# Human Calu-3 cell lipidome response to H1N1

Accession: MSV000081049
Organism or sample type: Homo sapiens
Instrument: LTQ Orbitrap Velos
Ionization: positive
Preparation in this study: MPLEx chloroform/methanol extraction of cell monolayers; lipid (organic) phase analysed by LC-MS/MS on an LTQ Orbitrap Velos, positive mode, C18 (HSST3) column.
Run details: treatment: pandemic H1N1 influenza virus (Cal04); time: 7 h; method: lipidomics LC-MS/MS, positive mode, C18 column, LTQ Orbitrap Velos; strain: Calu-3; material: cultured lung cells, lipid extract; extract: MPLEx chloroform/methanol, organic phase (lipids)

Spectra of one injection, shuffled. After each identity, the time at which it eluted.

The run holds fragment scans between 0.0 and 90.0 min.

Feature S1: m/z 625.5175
91.0543 <28> [C7H7+]
93.0699 <24> [C7H9+]
95.0856 <53> [C7H11+]
97.1013 <20> [C7H13+]
105.0699 <25> [C8H9+]
107.0856 <18> [C8H11+]
109.1012 <28> [C8H13+]
111.1168 <9> [C8H15+]
117.0699 <12> [C9H9+]
119.0856 <31> [C9H11+]
121.1012 <32> [C9H13+]
123.1168 <11> [C9H15+]
131.0856 <13> [C10H11+]
133.1011 <25> [C10H13+]
135.1168 <28> [C10H15+]
147.1167 <12> [C11H15+]
149.1324 <13> [C11H17+]
203.1791 <24> [C15H23+]
265.2522 <17> [C18H33O+]
339.2889 <100> [C21H39O3+]
393.2998 <11> [C24H41O4+]
625.5201 <38> [precursor]
Result: The ion is C41H69O4+. Eluted at 52.14 min.

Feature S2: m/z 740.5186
95.0857 <7> [C7H11+]
109.1014 <4> [C8H13+]
119.0857 <5> [C9H11+]
133.1012 <4> [C10H13+]
184.0732 <100> [C5H15NO4P+]
203.1793 <8> [C15H23+]
239.2370 <4> [C16H31O+]
313.2737 <46> [C19H37O3+]
330.2794 <5> [C22H36NO+]
599.5032 <50> [C39H67O4+ (loss of C2H8NO4P)]
Result: The ion is C41H75NO8P+. Class: Glycerophospholipids. Eluted at 51.49 min.

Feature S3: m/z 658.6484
252.2684 <12> [C17H34N+]
264.2684 <99> [C18H34N+]
280.2998 <13> [C19H38N+]
282.2789 <18> [C18H36NO+]
292.2997 <100> [C20H38N+]
310.3102 <17> [C20H40NO+]
Result: ceramide; Cer 44:2;O2; C44H85NO3; [M+H-H2O]+. Eluted at 64.53 min.

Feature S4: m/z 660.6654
264.2682 <32> [C18H34N+]
280.2997 <13> [C19H38N+]
282.2788 <6> [C18H36NO+]
292.2995 <100> [C20H38N+]
310.3100 <21> [C20H40NO+]
Result: Cer 44:1;O2, C44H87NO3, [M+H-H2O]+; ceramide by its class-specific fragments. Eluted at 66.20 min.

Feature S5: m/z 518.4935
250.2528 <12> [C17H32N+]
262.2526 <100> [C18H32N+]
280.2632 <19> [C18H34NO+]
Result: The ion is C34H64NO2+. Class: Sphingolipids. Eluted at 50.90 min.

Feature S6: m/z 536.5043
252.2686 <31> [C17H34N+]
264.2683 <100> [C18H34N+]
282.2790 <17> [C18H36NO+]
Result: Level 3: Cer 18:1;O2/16:1 | C34H65NO3 | [M+H]+. Double-bond positions are not determined. Eluted at 52.36 min.

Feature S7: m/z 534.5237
250.2528 <12> [C17H32N+]
252.2683 <12> [C17H34N+]
264.2683 <100> [C18H34N+]
278.2841 <10> [C19H36N+]
282.2788 <18> [C18H36NO+]
Result: Level 3: Cer 18:1;O2/17:0 | C35H69NO3 | [M+H-H2O]+. Double-bond positions are not determined. Eluted at 55.95 min.

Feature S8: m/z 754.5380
91.0544 <27> [C7H7+]
93.0701 <16> [C7H9+]
95.0857 <43> [C7H11+]
97.1014 <12> [C7H13+]
105.0700 <22> [C8H9+]
107.0857 <11> [C8H11+]
109.1013 <26> [C8H13+]
117.0700 <9> [C9H9+]
119.0857 <29> [C9H11+]
121.1012 <11> [C9H13+]
123.1169 <12> [C9H15+]
131.0856 <11> [C10H11+]
133.1012 <21> [C10H13+]
146.9818 <26>
147.1168 <10> [C11H15+]
184.0732 <100> [C5H15NO4P+]
203.1793 <14> [C15H23+]
327.2895 <68> [C20H39O3+]
330.2794 <13> [C22H36NO+]
570.5216 <18>
571.5255 <11>
613.5187 <10> [C40H69O4+ (loss of C2H8NO4P)]
Result: The ion is C42H77NO8P+. Class: Glycerophospholipids. Eluted at 53.51 min.

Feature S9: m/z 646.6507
252.2683 <12> [C17H34N+]
264.2682 <100> [C18H34N+]
278.2840 <22> [C19H36N+]
282.2787 <19> [C18H36NO+]
Result: Fragments are those of a ceramide. Mass fits Cer 18:1;O2/25:0, C43H85NO3, as [M+H-H2O]+. Double-bond positions are not determined. Eluted at 65.58 min.

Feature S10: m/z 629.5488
95.0856 <12> [C7H11+]
109.1011 <8> [C8H13+]
121.1011 <10> [C9H13+]
131.0854 <9> [C10H11+]
133.1012 <8> [C10H13+]
135.1167 <9> [C10H15+]
145.1010 <12> [C11H13+]
147.1167 <8> [C11H15+]
159.1167 <10> [C12H15+]
161.1322 <9> [C12H17+]
173.1324 <11> [C13H17+]
175.1480 <7> [C13H19+]
187.1478 <11> [C14H19+]
201.1633 <24> [C15H21+]
203.1791 <9> [C15H23+]
215.1791 <22> [C16H23+]
229.1947 <7> [C17H25+]
295.2419 <18> [C22H31+]
313.2523 <100> [C22H33O+]
331.2628 <9> [C22H35O2+]
387.2893 <22> [C25H39O3+]
629.5471 <50> [precursor]
Result: The ion is C41H73O4+. Class: Glycerolipids. Eluted at 60.35 min.

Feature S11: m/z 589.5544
93.0701 <24> [C7H9+]
95.0857 <100> [C7H11+]
97.0650 <21> [C6H9O+]
97.1013 <45> [C7H13+]
107.0858 <21> [C8H11+]
109.1013 <63> [C8H13+]
111.1169 <20> [C8H15+]
121.1012 <56> [C9H13+]
123.1169 <37> [C9H15+]
133.1012 <8> [C10H13+]
135.1168 <46> [C10H15+]
137.1325 <18> [C10H17+]
149.1327 <21> [C11H17+]
151.1481 <7> [C11H19+]
163.1476 <11> [C12H19+]
250.2522 <8>
262.2527 <12>
263.2365 <16> [C18H31O+]
265.2516 <7> [C18H33O+]
279.2682 <56> [C19H35O+]
307.2995 <33> [C21H39O+]
571.5427 <7> [C39H71O2+ (loss of H2O)]
Result: The ion is C39H73O3+. Eluted at 59.23 min.

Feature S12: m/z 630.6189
252.2684 <12> [C17H34N+]
264.2683 <100> [C18H34N+]
282.2789 <20> [C18H36NO+]
Result: Ion C42H80NO2+, likely [M+H-H2O]+ of C42H81NO3; structure open. Class: Sphingolipids. Eluted at 62.54 min.

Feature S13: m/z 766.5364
91.0544 <10> [C7H7+]
93.0699 <6> [C7H9+]
95.0856 <16> [C7H11+]
97.1012 <5> [C7H13+]
105.0700 <8> [C8H9+]
107.0856 <6> [C8H11+]
109.1013 <11> [C8H13+]
119.0855 <11> [C9H11+]
121.1012 <11> [C9H13+]
131.0854 <5> [C10H11+]
133.1011 <9> [C10H13+]
135.1168 <8> [C10H15+]
149.1324 <5> [C11H17+]
184.0730 <100> [C5H15NO4P+]
203.1792 <17> [C15H23+]
247.2421 <4> [C18H31+]
265.2523 <13> [C18H33O+]
269.2260 <5> [C20H29+]
330.2790 <9> [C22H36NO+]
339.2891 <91> [C21H39O3+]
393.2998 <7> [C24H41O4+]
625.5182 <93> [C41H69O4+ (loss of C2H8NO4P)]
Result: The ion is C43H77NO8P+. Class: Glycerophospholipids. Eluted at 52.12 min.

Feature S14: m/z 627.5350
95.0857 <6> [C7H11+]
121.1011 <7> [C9H13+]
131.0850 <5> [C10H11+]
135.1164 <5> [C10H15+]
145.1011 <6> [C11H13+]
157.1004 <4> [C12H13+]
161.1325 <4> [C12H17+]
171.1166 <5> [C13H15+]
173.1316 <5> [C13H17+]
175.1480 <7> [C13H19+]
185.1325 <4> [C14H17+]
199.1478 <5> [C15H19+]
201.1631 <6> [C15H21+]
213.1632 <10> [C16H21+]
215.1786 <6> [C16H23+]
227.1786 <12> [C17H23+]
269.2262 <19> [C20H29+]
283.2056 <4> [C20H27O+]
283.2419 <12> [C21H31+]
293.2263 <30> [C22H29+]
311.2365 <75> [C22H31O+]
627.5326 <100> [precursor]
Result: The ion is C41H71O4+. Class: Glycerolipids. Eluted at 59.88 min.

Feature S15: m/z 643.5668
91.0543 <27> [C7H7+]
93.0700 <80> [C7H9+]
95.0856 <100> [C7H11+]
97.1013 <32> [C7H13+]
105.0699 <22> [C8H9+]
107.0856 <59> [C8H11+]
109.1013 <70> [C8H13+]
111.1168 <15> [C8H15+]
119.0855 <16> [C9H11+]
121.1012 <56> [C9H13+]
123.1169 <31> [C9H15+]
131.0858 <10> [C10H11+]
133.1010 <13> [C10H13+]
135.1167 <36> [C10H15+]
137.1324 <12> [C10H17+]
145.1011 <13> [C11H13+]
147.1167 <10> [C11H15+]
149.1323 <13> [C11H17+]
191.1791 <24> [C14H23+]
267.2680 <9> [C18H35O+]
285.2574 <10> [C21H33+]
643.5648 <74> [precursor]
Result: Best ion formula, uncertain: C42H75O4+. Eluted at 50.83 min.

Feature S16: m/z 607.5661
95.0856 <40> [C7H11+]
97.1013 <23> [C7H13+]
109.1013 <28> [C8H13+]
111.1169 <13> [C8H15+]
123.1169 <17> [C9H15+]
125.1324 <3> [C9H17+]
137.1325 <8> [C10H17+]
151.1483 <4> [C11H19+]
165.1637 <2> [C12H21+]
179.1789 <2> [C13H23+]
249.2574 <4> [C18H33+]
267.2680 <14> [C18H35O+]
607.5654 <100> [precursor]
Result: The ion is C39H75O4+. Class: Glycerolipids. Eluted at 64.12 min.

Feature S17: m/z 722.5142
91.0543 <8> [C7H7+]
93.0700 <7> [C7H9+]
95.0856 <6> [C7H11+]
105.0699 <5> [C8H9+]
107.0855 <6> [C8H11+]
117.0698 <6> [C9H9+]
119.0855 <10> [C9H11+]
121.1012 <7> [C9H13+]
129.0546 <7> [C6H9O3+]
131.0855 <9> [C10H11+]
133.1011 <6> [C10H13+]
145.1010 <6> [C11H13+]
146.9817 <6>
159.1164 <4> [C12H15+]
184.0730 <100> [C5H15NO4P+]
185.0767 <19>
186.0774 <5>
201.1636 <5> [C15H21+]
266.2840 <12> [C18H36N+]
359.2576 <47> [C23H35O3+]
361.2732 <4> [C23H37O3+]
364.2607 <21> [C18H39NO4P+]
Result: The ion is C41H73NO7P+. Class: Glycerophospholipids. Eluted at 51.17 min.

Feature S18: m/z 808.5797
146.9818 <100> [C2H5NaO4P+]
184.0731 <43>
265.2525 <5> [C18H33O+]
467.2533 <6> [C23H41NaO6P+]
603.5345 <42>
625.5162 <70>
749.5092 <16> [C41H75NaO8P+ (loss of C3H9N)]
808.5842 <5> [precursor]
Result: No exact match. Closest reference: PC 34:1 ([M+Na]+ 782.5670), shifted by +26.0157 (+C2H2). Likely C44H84NO8P, observed as [M+Na]+. The formula is firmer than the structure. Eluted at 54.63 min.

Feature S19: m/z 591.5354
93.0699 <10> [C7H9+]
95.0857 <100> [C7H11+]
97.1013 <47> [C7H13+]
107.0856 <10> [C8H11+]
109.1013 <73> [C8H13+]
111.1170 <21> [C8H15+]
121.1012 <30> [C9H13+]
123.1169 <33> [C9H15+]
125.1325 <6> [C9H17+]
135.1168 <28> [C10H15+]
137.1325 <13> [C10H17+]
149.1324 <14> [C11H17+]
151.1480 <7> [C11H19+]
163.1478 <7> [C12H19+]
165.1636 <6> [C12H21+]
179.1790 <4> [C13H23+]
239.2367 <12> [C16H31O+]
247.2415 <4> [C18H31+]
261.2572 <7> [C19H33+]
265.2525 <8> [C18H33O+]
279.2682 <15> [C19H35O+]
591.5335 <88> [precursor]
Result: The ion is C38H71O4+. Class: Glycerolipids. Eluted at 61.20 min.

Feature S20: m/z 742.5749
184.0741 <79> [C5H15NO4P+]
185.1526 <4> [C11H21O2+]
206.1517 <5>
303.2888 <8> [C18H39O3+]
422.3527 <13>
559.8263 <23>
597.6514 <7>
618.5063 <12>
622.3718 <6>
654.8282 <8>
682.6172 <11>
683.5685 <100>
684.6017 <7>
724.5045 <4>
725.2595 <12>
733.2078 <7>
Result: ether phosphatidylcholine; PC O-34:3; C42H80NO7P; [M+H]+. Eluted at 51.53 min.

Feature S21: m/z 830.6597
184.0730 <100> [C5H15NO4P+]
185.0766 <19>
186.0774 <6>
689.6430 <14> [C45H85O4+ (loss of C2H8NO4P)]
Result: The ion is C47H93NO8P+. Class: Glycerophospholipids. Eluted at 65.88 min.

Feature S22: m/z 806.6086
93.0700 <6> [C7H9+]
95.0856 <8> [C7H11+]
109.1015 <5> [C8H13+]
121.1011 <8> [C9H13+]
133.1015 <4> [C10H13+]
146.9815 <34>
184.0729 <100> [C5H15NO4P+]
185.0762 <6>
283.2631 <11> [C18H35O2+]
311.2943 <11> [C20H39O2+]
320.3304 <6> [C22H42N+]
389.3044 <54> [C25H41O3+]
390.2772 <8>
417.3362 <40> [C27H45O3+]
418.3072 <11> [C22H45NO4P+]
623.4485 <6>
747.5298 <26> [C44H76O7P+ (loss of C3H9N)]
806.5992 <4> [precursor]
Result: The ion is C47H85NO7P+. Class: Glycerophospholipids. Eluted at 58.97 min.

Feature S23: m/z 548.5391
252.2683 <12> [C17H34N+]
264.2681 <100> [C18H34N+]
282.2787 <19> [C18H36NO+]
Result: Lipid: Cer 18:1;O2/18:0 (C36H71NO3, [M+H-H2O]+). Eluted at 57.34 min.

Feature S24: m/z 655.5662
95.0857 <11> [C7H11+]
119.0856 <10> [C9H11+]
121.1011 <11> [C9H13+]
131.0854 <12> [C10H11+]
133.1012 <11> [C10H13+]
145.1012 <12> [C11H13+]
159.1169 <13> [C12H15+]
161.1320 <11> [C12H17+]
171.1168 <15> [C13H15+]
173.1324 <14> [C13H17+]
175.1481 <11> [C13H19+]
185.1324 <15> [C14H17+]
199.1480 <17> [C15H19+]
201.1634 <10> [C15H21+]
213.1636 <20> [C16H21+]
215.1790 <10> [C16H23+]
227.1793 <25> [C17H23+]
269.2262 <27> [C20H29+]
283.2425 <20> [C21H31+]
293.2262 <47> [C22H29+]
311.2366 <100> [C22H31O+]
655.5629 <57> [precursor]
Result: The ion is C43H75O4+. Class: Glycerolipids. Eluted at 62.45 min.

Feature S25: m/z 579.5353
95.0857 <43> [C7H11+]
97.1013 <17> [C7H13+]
109.1013 <31> [C8H13+]
111.1169 <8> [C8H15+]
123.1169 <18> [C9H15+]
125.1325 <3> [C9H17+]
137.1325 <9> [C10H17+]
151.1480 <4> [C11H19+]
165.1639 <3> [C12H21+]
221.2266 <2> [C16H29+]
239.2366 <12> [C16H31O+]
249.2574 <2> [C18H33+]
267.2680 <8> [C18H35O+]
579.5343 <100> [precursor]
Result: The ion is C37H71O4+. Class: Glycerolipids. Eluted at 62.05 min.
